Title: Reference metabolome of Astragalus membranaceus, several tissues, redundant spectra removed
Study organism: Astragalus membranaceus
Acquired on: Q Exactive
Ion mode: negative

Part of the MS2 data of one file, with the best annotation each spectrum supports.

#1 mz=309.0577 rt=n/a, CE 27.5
(119.035, 23)  (113.025, 22)  (101.024, 22)  (89.024, 65)[C3H5O3-]  (71.014, 46)[C3H3O2-]  (61.988, 1000)  (59.014, 106)[C2H3O2-]
Precursor ion composition C9H13N2O10-; no structure assigned.

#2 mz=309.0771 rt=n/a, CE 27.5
(309.077, 1000)[C18H13O5- (precursor)]  (294.090, 184)  (291.066, 90)[C18H11O4- (loss of H2O)]  (281.082, 319)[C17H13O4- (loss of CO)]  (279.066, 257)[C17H11O4- (loss of CH2O)]  (263.071, 346)[C17H11O3- (loss of CH2O2)]  (262.064, 58)[C17H10O3-•]  (261.055, 102)[C17H9O3- (loss of CH4O2)]  (251.071, 93)[C16H11O3- (loss of C2H2O2)]  (245.062, 57)[C17H9O2- (loss of CH2O2 + H2O)]  (235.077, 102)[C16H11O2- (loss of C2H2O3)]  (233.062, 59)[C16H9O2- (loss of C2H4O3)]  (223.077, 40)[C15H11O2- (loss of C3H2O3)]  (164.018, 44)
Ion formula C18H13O5-; adduct and structure open. Confidence 1.00.

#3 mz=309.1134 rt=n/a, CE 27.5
(309.113, 1000)[C19H17O4- (precursor)]  (294.090, 721)[C18H14O4-•]  (293.082, 103)[C18H13O4- (loss of CH4)]  (279.067, 112)[C17H11O4- (loss of C2H6)]  (276.079, 171)[C18H12O3-•]  (275.072, 102)[C18H11O3- (loss of CH6O)]  (265.087, 228)[C17H13O3- (loss of C2H4O)]  (263.071, 61)[C17H11O3- (loss of C2H6O)]  (261.055, 23)  (251.071, 47)[C16H11O3- (loss of C3H6O)]  (247.076, 70)[C17H11O2- (loss of C2H6O2)]  (238.063, 23)  (146.037, 42)  (59.014, 137)[C2H3O2-]
C19H17O4-; most likely C19H18O4 as [M-H]-. No structure assigned. Confidence 0.99.

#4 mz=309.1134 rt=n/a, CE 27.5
(309.114, 972)[C19H17O4- (precursor)]  (294.090, 346)[C18H14O4-•]  (279.067, 1000)[C17H11O4- (loss of C2H6)]  (278.096, 104)[C18H14O3-•]  (278.059, 80)  (263.072, 282)[C17H11O3- (loss of C2H6O)]  (262.063, 114)[C17H10O3-•]  (261.056, 319)[C17H9O3- (loss of C2H8O)]  (251.072, 301)[C16H11O3- (loss of C3H6O)]  (235.077, 85)[C16H11O2- (loss of C3H6O2)]  (233.060, 98)  (223.077, 74)[C15H11O2- (loss of C4H6O2)]  (90.986, 141)  (80.965, 84)
C19H17O4-; most likely C19H18O4 as [M-H]-. No structure assigned. Confidence 0.96.

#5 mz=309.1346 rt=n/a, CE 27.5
(309.135, 716)[C16H21O6- (precursor)]  (265.145, 78)[C15H21O4- (loss of CO2)]  (221.155, 1000)[C14H21O2- (loss of C2O4)]  (219.139, 20)  (203.145, 53)[C14H19O-]  (59.014, 99)[C2H3O2-]
C16H21O6-; most likely C16H22O6 as [M-H]-. No structure assigned. Confidence 0.97.

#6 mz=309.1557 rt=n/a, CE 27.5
(249.134, 69)[C11H21O6- (loss of C2H4O2)]  (101.024, 28)  (59.014, 1000)[C2H3O2-]
Ion formula C13H25O8-; adduct and structure open. Confidence 1.00.

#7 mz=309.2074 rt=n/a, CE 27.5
(309.207, 1000)[C18H29O4- (precursor)]  (291.197, 265)[C18H27O3- (loss of H2O)]  (251.166, 37)[C15H23O3- (loss of C3H6O)]  (247.207, 64)[C17H27O- (loss of CH2O3)]  (239.166, 50)[C14H23O3- (loss of C4H6O)]  (197.119, 52)[C11H17O3-]  (181.123, 22)[C11H17O2-]  (179.145, 24)[C12H19O-]  (171.103, 77)[C9H15O3-]  (155.108, 64)[C9H15O2-]  (137.097, 38)[C9H13O-]  (127.113, 50)[C8H15O-]  (111.082, 22)[C7H11O-]  (59.014, 20)[C2H3O2-]
Ion formula C18H29O4-; adduct and structure open. Confidence 1.00.

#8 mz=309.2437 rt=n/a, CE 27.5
(309.244, 1000)[C19H33O3- (precursor)]  (265.254, 24)[C18H33O- (loss of CO2)]  (206.094, 9)  (153.129, 17)[C10H17O-]  (109.066, 10)[C7H9O-]  (93.083, 10)  (85.925, 8)  (60.991, 9)  (59.014, 14)[C2H3O2-]
Ion formula C19H33O3-; adduct and structure open. Confidence 0.98.

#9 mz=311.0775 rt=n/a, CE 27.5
(311.077, 229)[C14H15O8- (precursor)]  (165.040, 954)[C5H9O6-]  (163.040, 1000)[C9H7O3-]  (147.030, 132)[C5H7O5-]  (129.019, 109)[C5H5O4-]  (119.050, 747)[C8H7O-]  (99.009, 67)[C4H3O3-]  (85.029, 31)  (75.009, 228)[C2H3O3-]
C14H15O8-; most likely C14H16O8 as [M-H]-. No structure assigned. Class: Cinnamic acids and derivatives. Confidence 1.00.

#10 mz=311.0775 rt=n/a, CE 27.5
(311.078, 193)[C14H15O8- (precursor)]  (165.040, 1000)[C5H9O6-]  (163.040, 461)[C9H7O3-]  (147.030, 55)[C5H7O5-]  (129.019, 124)[C5H5O4-]  (119.050, 356)[C8H7O-]  (99.009, 37)  (87.009, 22)  (85.029, 21)  (75.009, 199)[C2H3O3-]  (59.014, 28)
C14H15O8-; most likely C14H16O8 as [M-H]-. No structure assigned. Class: Cinnamic acids and derivatives. Confidence 0.99.

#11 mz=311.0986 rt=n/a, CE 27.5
(221.067, 26)  (191.056, 135)[C7H11O6-]  (163.040, 68)[C9H7O3-]  (149.045, 371)[C5H9O5-]  (143.035, 22)  (131.035, 103)[C5H7O4-]  (119.050, 54)[C8H7O-]  (113.024, 64)[C5H5O3-]  (101.024, 359)[C4H5O3-]  (99.009, 321)[C4H3O3-]  (89.024, 1000)[C3H5O3-]  (73.029, 119)[C3H5O2-]  (71.014, 349)[C3H3O2-]  (59.014, 509)[C2H3O2-]
C11H19O10-; most likely C11H20O10 as [M-H]-. No structure assigned. Class: Organooxygen compounds. Confidence 0.96.
Structure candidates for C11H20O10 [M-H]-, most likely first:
- OCC1(O)COC(OCC2OC(O)C(O)C(O)C2O)C1O, p=0.11
- something else, p=0.89

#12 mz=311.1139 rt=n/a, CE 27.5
(311.111, 24)[C15H19O7- (precursor)]  (269.103, 51)[C13H17O6- (loss of C2H2O)]  (267.074, 105)  (193.050, 84)[C10H9O4-]  (165.040, 24)  (163.040, 61)[C9H7O3-]  (142.066, 22)  (134.037, 90)  (119.050, 29)  (101.025, 87)[C4H5O3-]  (85.030, 23)  (71.014, 79)[C3H3O2-]  (59.014, 1000)[C2H3O2-]
C15H19O7-; most likely C15H20O7 as [M-H]-. No structure assigned. Confidence 0.96.
Structure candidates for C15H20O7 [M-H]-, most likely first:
- CC(=O)OCC1OC(OCc2ccccc2)C(O)C(O)C1O, p=0.20
- something else, p=0.80
